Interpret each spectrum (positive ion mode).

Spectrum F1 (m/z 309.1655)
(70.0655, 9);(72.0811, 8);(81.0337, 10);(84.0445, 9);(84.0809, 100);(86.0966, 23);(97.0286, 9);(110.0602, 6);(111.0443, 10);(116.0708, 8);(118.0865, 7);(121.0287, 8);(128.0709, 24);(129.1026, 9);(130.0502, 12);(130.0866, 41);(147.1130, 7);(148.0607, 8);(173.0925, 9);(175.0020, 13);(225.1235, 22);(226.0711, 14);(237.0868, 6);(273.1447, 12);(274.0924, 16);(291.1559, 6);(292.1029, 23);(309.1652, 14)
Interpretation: C12H25N2O7+; most likely C12H24N2O7 as [M+H]+. No structure assigned. Confidence 0.93. Eluted at 20 s.
Structure candidates for C12H24N2O7 [M+H]+, most likely first: fructosyl-lysine, NC(CCCCNCC(=O)C(O)C(O)C(O)CO)C(=O)O (0.35); NC(CCCCNCC1(O)OCC(O)C(O)C1O)C(=O)O (0.08); NCCCCC(NCC(=O)C(O)C(O)C(O)CO)C(=O)O (0.05); e-Fructoselysine, NC(CCCCNCC1(O)OC(CO)C(O)C1O)C(=O)O (0.05); NCCCCC(NCC1(O)OC(CO)C(O)C1O)C(=O)O (0.04); not listed (0.43)
Assigned peaks: 70.0655 C4H8N+; 72.0811 C4H10N+; 81.0337 C5H5O+; 84.0445 C4H6NO+; 84.0809 C5H10N+; 86.0966 C5H12N+; 97.0286 C5H5O2+; 110.0602 C6H8NO+; 111.0443 C6H7O2+; 116.0708 C5H10NO2+; 118.0865 C5H12NO2+; 121.0287 C7H5O2+; 128.0709 C6H10NO2+; 129.1026 C6H13N2O+; 130.0502 C5H8NO3+; 130.0866 C6H12NO2+; 147.1130 C6H15N2O2+; 148.0607 C5H10NO4+; 173.0925 C7H13N2O3+; 225.1235 C11H17N2O3+; 273.1447 C12H21N2O5+; 291.1559 C12H23N2O6+; 309.1652 C12H25N2O7+ precursor

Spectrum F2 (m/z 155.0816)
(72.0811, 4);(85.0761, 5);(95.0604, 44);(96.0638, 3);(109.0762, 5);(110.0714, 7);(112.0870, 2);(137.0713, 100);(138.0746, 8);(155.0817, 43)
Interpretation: The ion is C7H11N2O2+. Confidence 1.00. Eluted at 19 s.
Assigned peaks: 85.0761 C4H9N2+; 95.0604 C5H7N2+; 109.0762 C6H9N2+; 137.0713 C7H9N2O+; 155.0817 C7H11N2O2+ precursor

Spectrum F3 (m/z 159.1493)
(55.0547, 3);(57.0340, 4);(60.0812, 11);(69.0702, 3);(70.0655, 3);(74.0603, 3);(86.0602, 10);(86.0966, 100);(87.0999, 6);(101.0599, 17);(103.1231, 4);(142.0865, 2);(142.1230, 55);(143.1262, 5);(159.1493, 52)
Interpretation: C3:0 Cadaverine, C8H18N2O, [M+H]+, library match (level 2). SMILES CCC(=O)NCCCCCN. Eluted at 20 s.
Assigned peaks: 57.0340 C3H5O+; 60.0812 C3H10N+; 69.0702 C5H9+; 74.0603 C3H8NO+; 86.0602 C4H8NO+ (*CNC(=O)CC); 86.0966 C5H12N+ (*CCCCCN); 103.1231 C5H15N2+ (*NCCCCCN); 142.1230 C8H16NO+; 159.1493 C8H19N2O+ precursor

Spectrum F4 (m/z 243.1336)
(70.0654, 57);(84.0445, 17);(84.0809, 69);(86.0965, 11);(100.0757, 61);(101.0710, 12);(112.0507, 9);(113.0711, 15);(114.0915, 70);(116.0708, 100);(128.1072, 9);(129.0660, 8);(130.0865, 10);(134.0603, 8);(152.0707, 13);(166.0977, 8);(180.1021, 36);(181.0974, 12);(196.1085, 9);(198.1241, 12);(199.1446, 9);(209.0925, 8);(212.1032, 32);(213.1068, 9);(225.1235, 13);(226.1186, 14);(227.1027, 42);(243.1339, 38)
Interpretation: C11H19N2O4+; most likely C11H18N2O4 as [M+H]+. No structure assigned. Likely class: Carboxylic acids and derivatives. Confidence 0.83. Eluted at 22 s.
Assigned peaks: 70.0654 C4H8N+; 84.0445 C4H6NO+; 84.0809 C5H10N+; 86.0965 C5H12N+; 100.0757 C5H10NO+; 101.0710 C4H9N2O+; 113.0711 C5H9N2O+; 114.0915 C6H12NO+; 116.0708 C5H10NO2+; 128.1072 C7H14NO+; 129.0660 C5H9N2O2+; 130.0865 C6H12NO2+; 134.0603 C8H8NO+; 152.0707 C8H10NO2+; 180.1021 C10H14NO2+; 181.0974 C9H13N2O2+; 199.1446 C10H19N2O2+; 209.0925 C10H13N2O3+; 225.1235 C11H17N2O3+; 227.1027 C10H15N2O4+; 243.1339 C11H19N2O4+ precursor

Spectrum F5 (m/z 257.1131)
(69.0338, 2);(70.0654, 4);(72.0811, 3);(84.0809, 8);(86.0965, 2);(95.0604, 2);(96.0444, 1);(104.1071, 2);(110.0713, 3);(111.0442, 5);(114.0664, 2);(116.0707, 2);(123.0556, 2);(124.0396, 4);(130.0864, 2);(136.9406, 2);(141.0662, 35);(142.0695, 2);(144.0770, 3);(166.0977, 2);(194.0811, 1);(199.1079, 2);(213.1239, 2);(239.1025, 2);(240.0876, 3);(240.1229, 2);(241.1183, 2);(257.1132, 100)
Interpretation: C11H17N2O5+; most likely C11H16N2O5 as [M+H]+. No structure assigned. Confidence 0.77. Eluted at 18 s.
Assigned peaks: 69.0338 C4H5O+; 70.0654 C4H8N+; 72.0811 C4H10N+; 84.0809 C5H10N+; 86.0965 C5H12N+; 95.0604 C5H7N2+; 96.0444 C5H6NO+; 104.1071 C5H14NO+; 111.0442 C6H7O2+; 116.0707 C5H10NO2+; 123.0556 C6H7N2O+; 124.0396 C6H6NO2+; 130.0864 C6H12NO2+; 141.0662 C6H9N2O2+; 194.0811 C10H12NO3+; 199.1079 C9H15N2O3+; 213.1239 C10H17N2O3+; 239.1025 C11H15N2O4+; 240.0876 C11H14NO5+; 257.1132 C11H17N2O5+ precursor

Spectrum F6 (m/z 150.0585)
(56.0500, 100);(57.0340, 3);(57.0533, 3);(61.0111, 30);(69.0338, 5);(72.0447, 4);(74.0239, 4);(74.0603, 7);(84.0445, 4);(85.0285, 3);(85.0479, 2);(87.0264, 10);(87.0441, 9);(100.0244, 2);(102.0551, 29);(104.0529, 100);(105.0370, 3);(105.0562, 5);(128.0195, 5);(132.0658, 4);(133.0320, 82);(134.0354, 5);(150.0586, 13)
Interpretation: Methionine, C5H11NO2S, [M+H]+, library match (level 2). SMILES CSCCC(N)C(=O)O. (Organic acids and derivatives > Carboxylic acids and derivatives). Eluted at 20 s.
Assigned peaks: 56.0500 C3H6N+; 61.0111 C2H5S+; 74.0239 C2H4NO2+; 74.0603 C3H8NO+; 84.0445 C4H6NO+; 85.0285 C4H5O2+; 87.0264 C4H7S+; 102.0551 C4H8NO2+; 104.0529 C4H10NS+; 105.0370 C4H9OS+; 133.0320 C5H9O2S+; 150.0586 C5H12NO2S+ precursor

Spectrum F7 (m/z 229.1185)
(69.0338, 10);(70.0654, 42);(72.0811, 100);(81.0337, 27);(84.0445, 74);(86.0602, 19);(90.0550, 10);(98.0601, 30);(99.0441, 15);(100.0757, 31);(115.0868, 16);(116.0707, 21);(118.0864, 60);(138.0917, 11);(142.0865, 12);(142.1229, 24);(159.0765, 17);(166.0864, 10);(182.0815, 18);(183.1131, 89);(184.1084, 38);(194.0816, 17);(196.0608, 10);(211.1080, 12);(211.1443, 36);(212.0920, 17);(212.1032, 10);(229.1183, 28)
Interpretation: The ion is C10H17N2O4+. Likely class: Carboxylic acids and derivatives. Confidence 1.00. Eluted at 21 s.
Assigned peaks: 69.0338 C4H5O+; 70.0654 C4H8N+; 72.0811 C4H10N+; 81.0337 C5H5O+; 84.0445 C4H6NO+; 86.0602 C4H8NO+; 90.0550 C3H8NO2+; 98.0601 C5H8NO+; 99.0441 C5H7O2+; 100.0757 C5H10NO+; 115.0868 C5H11N2O+; 116.0707 C5H10NO2+; 118.0864 C5H12NO2+; 138.0917 C8H12NO+; 142.0865 C7H12NO2+; 142.1229 C8H16NO+; 159.0765 C6H11N2O3+; 166.0864 C9H12NO2+; 182.0815 C9H12NO3+; 183.1131 C9H15N2O2+; 194.0816 C10H12NO3+; 211.1080 C10H15N2O3+; 212.0920 C10H14NO4+; 229.1183 C10H17N2O4+ precursor

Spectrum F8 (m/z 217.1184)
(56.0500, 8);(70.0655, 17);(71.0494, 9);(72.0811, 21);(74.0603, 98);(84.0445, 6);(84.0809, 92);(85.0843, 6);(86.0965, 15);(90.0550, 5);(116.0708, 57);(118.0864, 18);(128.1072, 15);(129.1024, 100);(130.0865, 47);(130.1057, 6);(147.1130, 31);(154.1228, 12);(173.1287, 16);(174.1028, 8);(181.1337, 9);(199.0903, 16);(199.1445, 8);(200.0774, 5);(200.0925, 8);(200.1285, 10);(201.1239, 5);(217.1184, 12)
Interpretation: C9H17N2O4+; most likely C9H16N2O4 as [M+H]+. No structure assigned. Likely class: Carboxylic acids and derivatives. Confidence 0.98. Eluted at 21 s.
Assigned peaks: 56.0500 C3H6N+; 70.0655 C4H8N+; 71.0494 C4H7O+; 72.0811 C4H10N+; 74.0603 C3H8NO+; 84.0445 C4H6NO+; 84.0809 C5H10N+; 86.0965 C5H12N+; 90.0550 C3H8NO2+; 116.0708 C5H10NO2+; 118.0864 C5H12NO2+; 128.1072 C7H14NO+; 129.1024 C6H13N2O+; 130.0865 C6H12NO2+; 147.1130 C6H15N2O2+; 173.1287 C8H17N2O2+; 217.1184 C9H17N2O4+ precursor

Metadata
Sample origin: Homo sapiens
Acquired on: Q Exactive
Study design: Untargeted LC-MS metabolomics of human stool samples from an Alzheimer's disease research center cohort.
This injection: material: stool
Project: U19 Stanford ADRC Samples
